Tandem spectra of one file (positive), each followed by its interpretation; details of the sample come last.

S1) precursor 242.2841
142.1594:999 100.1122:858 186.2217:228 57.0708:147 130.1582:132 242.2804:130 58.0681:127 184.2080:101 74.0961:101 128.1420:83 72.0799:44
Assigned ions: 186.2217 C12H28N+, 142.1594 C9H20N+, 100.1122 C6H14N+. Tetrabutylammonium, CCCC[N+](CCCC)(CCCC)CCCC; C16H36N, [M]+. No standard was run. Class: Organonitrogen compounds. tR 2.0 min.
Possible structures for C16H36N [M]+ (probability): Tetrabutylammonium, CCCC[N+](CCCC)(CCCC)CCCC, p=0.93; not listed, p=0.07

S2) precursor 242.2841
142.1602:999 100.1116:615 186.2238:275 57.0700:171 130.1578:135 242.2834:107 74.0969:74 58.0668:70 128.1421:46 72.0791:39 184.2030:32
Tetrabutylammonium, CCCC[N+](CCCC)(CCCC)CCCC; C16H36N, [M]+. No standard was run. Class: Organonitrogen compounds. tR 2.0 min.
Possible structures for C16H36N [M]+ (probability): Tetrabutylammonium, CCCC[N+](CCCC)(CCCC)CCCC, p=0.94; not listed, p=0.06

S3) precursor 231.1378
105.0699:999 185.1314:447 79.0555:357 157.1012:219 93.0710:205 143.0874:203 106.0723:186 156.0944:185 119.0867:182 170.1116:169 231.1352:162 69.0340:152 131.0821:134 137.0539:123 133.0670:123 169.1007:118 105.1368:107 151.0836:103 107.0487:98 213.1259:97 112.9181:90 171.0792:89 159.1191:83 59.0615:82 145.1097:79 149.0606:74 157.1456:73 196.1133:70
Assigned ions: 185.1314 C14H17+, 157.1012 C12H13+, 105.0699 C8H9+, 93.0710 C7H9+. The ion is C15H19O2+. tR 3.7 min.
Possible structures (probability): Dehydrocostus lactone, C=C1C(=O)OC2C1CCC(=C)C1CCC(=C)C12 as [M+H]+, p=0.07; Micheliolide, C=C1C(=O)OC2C1CCC(C)=C1CCC(C)(O)C12 as [M+H-H2O]+, p=0.05; inuviscolide, C=C1C(=O)OC2CC(=C)C3CCC(C)(O)C3CC12 as [M+H-H2O]+, p=0.04; not listed, p=0.84

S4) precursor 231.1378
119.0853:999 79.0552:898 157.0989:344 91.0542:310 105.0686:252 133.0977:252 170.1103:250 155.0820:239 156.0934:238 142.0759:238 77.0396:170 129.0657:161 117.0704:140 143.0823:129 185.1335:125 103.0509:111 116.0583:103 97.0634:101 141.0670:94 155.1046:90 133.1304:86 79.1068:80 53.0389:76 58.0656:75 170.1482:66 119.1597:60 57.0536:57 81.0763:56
The ion is C15H19O2+. tR 4.5 min.

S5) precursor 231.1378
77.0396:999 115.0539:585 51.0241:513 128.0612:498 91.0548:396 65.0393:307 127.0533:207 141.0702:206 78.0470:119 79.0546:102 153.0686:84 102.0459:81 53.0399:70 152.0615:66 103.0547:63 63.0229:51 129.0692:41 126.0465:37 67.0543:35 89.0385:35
The ion is C15H19O2+. tR 4.7 min.

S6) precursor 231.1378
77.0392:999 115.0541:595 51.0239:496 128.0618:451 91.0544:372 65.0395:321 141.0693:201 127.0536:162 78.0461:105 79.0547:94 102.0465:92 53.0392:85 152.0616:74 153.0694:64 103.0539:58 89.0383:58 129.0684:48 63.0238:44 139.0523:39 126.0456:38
The ion is C15H19O2+. tR 4.8 min.

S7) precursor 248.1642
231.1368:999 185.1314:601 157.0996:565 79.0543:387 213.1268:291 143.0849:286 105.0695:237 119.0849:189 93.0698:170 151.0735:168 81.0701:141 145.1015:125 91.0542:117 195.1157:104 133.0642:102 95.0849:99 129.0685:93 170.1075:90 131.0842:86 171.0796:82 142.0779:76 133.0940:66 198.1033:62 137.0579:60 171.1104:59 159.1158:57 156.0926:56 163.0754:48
The ion is C15H22NO2+. tR 4.8 min.
Possible structures for C15H18O2 [M+NH4]+ (probability): Eremanthin, C=C1C(=O)OC2C1CC=C(C)C1CCC(=C)C12, p=0.14; Podoandin, CC1=CCC2=C(C)CC3OC(=O)C(C)=C3CC12, p=0.03; not listed, p=0.83

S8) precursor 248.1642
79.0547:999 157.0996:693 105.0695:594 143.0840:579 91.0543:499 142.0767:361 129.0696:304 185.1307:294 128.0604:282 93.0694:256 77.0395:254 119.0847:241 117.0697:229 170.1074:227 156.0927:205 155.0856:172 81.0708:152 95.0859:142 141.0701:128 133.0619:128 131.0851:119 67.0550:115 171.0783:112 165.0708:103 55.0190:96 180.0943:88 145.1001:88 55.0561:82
The ion is C15H22NO2+. tR 4.8 min.

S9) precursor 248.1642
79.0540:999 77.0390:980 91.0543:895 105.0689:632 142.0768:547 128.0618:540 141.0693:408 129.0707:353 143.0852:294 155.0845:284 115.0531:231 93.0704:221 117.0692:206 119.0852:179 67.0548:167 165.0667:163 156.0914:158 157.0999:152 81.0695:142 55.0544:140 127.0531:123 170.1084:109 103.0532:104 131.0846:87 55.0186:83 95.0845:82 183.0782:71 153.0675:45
The ion is C15H22NO2+. tR 4.8 min.

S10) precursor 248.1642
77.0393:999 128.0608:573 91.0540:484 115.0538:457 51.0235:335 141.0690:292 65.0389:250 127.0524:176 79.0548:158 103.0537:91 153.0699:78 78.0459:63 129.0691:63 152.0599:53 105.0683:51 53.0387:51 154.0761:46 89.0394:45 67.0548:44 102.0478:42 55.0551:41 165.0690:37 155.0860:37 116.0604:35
Main product ions: 91.0540 C7H7+, 77.0393 C6H5+. The ion is C15H22NO2+. tR 4.8 min.

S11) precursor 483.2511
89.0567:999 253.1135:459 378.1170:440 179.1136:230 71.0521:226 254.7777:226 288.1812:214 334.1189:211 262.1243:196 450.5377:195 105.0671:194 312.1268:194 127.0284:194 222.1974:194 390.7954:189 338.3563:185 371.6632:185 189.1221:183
Not annotated. tR 4.8 min.

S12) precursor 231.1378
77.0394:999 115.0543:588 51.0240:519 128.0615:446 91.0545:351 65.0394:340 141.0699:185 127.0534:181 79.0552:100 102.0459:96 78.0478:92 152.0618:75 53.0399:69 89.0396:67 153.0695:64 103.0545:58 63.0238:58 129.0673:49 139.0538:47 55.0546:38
The ion is C15H19O2+. tR 4.9 min.

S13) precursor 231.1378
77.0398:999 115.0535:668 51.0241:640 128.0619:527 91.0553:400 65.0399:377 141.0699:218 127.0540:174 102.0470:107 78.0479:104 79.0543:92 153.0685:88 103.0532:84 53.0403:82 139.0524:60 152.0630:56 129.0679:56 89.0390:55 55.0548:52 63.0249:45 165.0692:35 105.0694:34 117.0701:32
Assigned ions: 141.0699 C11H9+, 127.0540 C10H7+, 115.0535 C9H7+, 91.0553 C7H7+, 77.0398 C6H5+, 51.0241 C4H3+. The ion is C15H19O2+. tR 4.9 min.

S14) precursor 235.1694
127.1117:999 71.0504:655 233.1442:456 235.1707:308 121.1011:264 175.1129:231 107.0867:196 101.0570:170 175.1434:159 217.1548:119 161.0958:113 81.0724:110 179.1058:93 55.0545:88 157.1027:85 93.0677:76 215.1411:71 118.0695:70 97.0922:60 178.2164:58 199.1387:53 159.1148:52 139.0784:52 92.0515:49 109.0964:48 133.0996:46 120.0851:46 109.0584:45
Fragments: 179.1058 C11H15O2+, 175.1129 C12H15O+, 161.0958 C11H13O+, 127.1117 C8H15O+, 121.1011 C9H13+, 107.0867 C8H11+. The ion is C15H23O2+. tR 5.0 min.

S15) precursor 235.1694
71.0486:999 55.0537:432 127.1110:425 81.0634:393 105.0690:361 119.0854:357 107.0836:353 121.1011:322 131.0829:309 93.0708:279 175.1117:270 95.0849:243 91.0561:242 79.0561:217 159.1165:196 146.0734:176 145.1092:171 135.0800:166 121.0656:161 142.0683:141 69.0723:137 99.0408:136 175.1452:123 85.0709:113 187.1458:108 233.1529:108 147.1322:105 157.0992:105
The ion is C15H23O2+. tR 5.0 min.

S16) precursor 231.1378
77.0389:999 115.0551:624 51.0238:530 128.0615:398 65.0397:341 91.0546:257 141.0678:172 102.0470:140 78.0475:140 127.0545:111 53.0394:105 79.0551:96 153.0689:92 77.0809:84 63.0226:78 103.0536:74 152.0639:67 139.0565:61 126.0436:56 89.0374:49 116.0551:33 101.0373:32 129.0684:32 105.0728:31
The ion is C15H19O2+. tR 5.0 min.

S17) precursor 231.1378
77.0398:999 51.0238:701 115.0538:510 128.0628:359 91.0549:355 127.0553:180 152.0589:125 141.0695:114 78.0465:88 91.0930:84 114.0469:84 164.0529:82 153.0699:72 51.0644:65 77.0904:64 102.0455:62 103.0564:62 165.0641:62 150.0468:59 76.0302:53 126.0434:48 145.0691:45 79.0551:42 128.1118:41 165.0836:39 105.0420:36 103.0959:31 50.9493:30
The ion is C15H19O2+. tR 5.3 min.

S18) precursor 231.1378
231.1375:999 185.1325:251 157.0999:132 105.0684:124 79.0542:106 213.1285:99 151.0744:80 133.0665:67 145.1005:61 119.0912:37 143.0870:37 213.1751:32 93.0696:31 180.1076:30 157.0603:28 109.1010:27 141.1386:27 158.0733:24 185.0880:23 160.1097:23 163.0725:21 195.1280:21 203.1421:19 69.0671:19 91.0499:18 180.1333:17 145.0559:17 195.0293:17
Peaks explained: 185.1325 C14H17+, 157.0999 C12H13+, 79.0542 C6H7+. The ion is C15H19O2+. tR 5.6 min.

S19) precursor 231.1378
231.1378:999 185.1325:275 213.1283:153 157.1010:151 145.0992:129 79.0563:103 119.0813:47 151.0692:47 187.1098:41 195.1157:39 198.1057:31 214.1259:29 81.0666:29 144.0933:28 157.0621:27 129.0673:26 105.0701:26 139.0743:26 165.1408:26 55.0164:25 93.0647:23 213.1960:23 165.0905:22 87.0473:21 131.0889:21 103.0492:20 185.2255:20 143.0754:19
Peaks explained: 213.1283 C15H17O+, 185.1325 C14H17+, 157.1010 C12H13+. The ion is C15H19O2+. tR 5.7 min.

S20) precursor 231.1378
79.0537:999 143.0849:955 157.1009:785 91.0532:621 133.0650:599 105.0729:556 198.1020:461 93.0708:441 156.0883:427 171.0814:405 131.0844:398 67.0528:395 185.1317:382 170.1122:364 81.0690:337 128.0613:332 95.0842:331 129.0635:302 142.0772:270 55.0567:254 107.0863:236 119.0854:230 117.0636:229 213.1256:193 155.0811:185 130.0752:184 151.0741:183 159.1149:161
The ion is C15H19O2+. tR 5.7 min.

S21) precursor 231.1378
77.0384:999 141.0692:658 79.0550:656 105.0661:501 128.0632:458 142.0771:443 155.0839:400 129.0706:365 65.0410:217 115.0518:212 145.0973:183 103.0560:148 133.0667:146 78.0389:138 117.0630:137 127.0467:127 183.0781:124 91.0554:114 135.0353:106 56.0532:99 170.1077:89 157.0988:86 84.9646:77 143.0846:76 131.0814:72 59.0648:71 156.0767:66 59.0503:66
Fragments: 141.0692 C11H9+, 79.0550 C6H7+, 77.0384 C6H5+. The ion is C15H19O2+. tR 6.0 min.

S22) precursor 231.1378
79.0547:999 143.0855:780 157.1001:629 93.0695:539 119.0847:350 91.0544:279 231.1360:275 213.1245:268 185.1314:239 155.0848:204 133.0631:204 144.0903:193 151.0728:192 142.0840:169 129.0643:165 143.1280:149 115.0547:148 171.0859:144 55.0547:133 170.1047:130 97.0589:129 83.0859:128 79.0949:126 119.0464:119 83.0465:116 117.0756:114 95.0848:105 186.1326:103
The ion is C15H19O2+. tR 6.1 min.
Possible structures (probability): Santamarine, C=C1C(=O)OC2C1CCC1(C)C(O)CC=C(C)C21 as [M+H-H2O]+, p=0.10; Micheliolide, C=C1C(=O)OC2C1CCC(C)=C1CCC(C)(O)C12 as [M+H-H2O]+, p=0.08; 2,3-8,9-Bisanhydrolactarorufin, CC1=C2CC(C)(C)CC2=CC2=C(C1)C(=O)OC2 as [M+H]+, p=0.03; not listed, p=0.79

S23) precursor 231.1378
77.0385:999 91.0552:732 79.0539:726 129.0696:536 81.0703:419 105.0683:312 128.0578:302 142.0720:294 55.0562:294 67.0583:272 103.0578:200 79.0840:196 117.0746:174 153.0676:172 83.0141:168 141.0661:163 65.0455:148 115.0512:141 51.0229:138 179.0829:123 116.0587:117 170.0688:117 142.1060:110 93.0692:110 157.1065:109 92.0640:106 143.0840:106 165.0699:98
The ion is C15H19O2+. tR 6.3 min.

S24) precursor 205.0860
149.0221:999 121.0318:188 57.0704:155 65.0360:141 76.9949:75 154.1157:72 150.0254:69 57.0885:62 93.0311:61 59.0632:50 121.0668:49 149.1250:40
Main product ions: 149.0221 C8H5O3+, 57.0704 C4H9+. The ion is C12H13O3+. tR 7.4 min.

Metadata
Source: Sarcandra glabra
MS platform: 6520B Q-TOF LC/MS
Preparation in this study: Purified compound standards analysed by LC-MS/MS on an Agilent 6520B Q-TOF in positive ion mode.
This injection: run type: standard; material: lindenane sesquiterpenoid standard, formula C15H18O2
Project: Lindenane sesquiterpenoids from Sarcandra glabra
Tags: Sarcandra glabra, Lindenane sesquiterpenoid
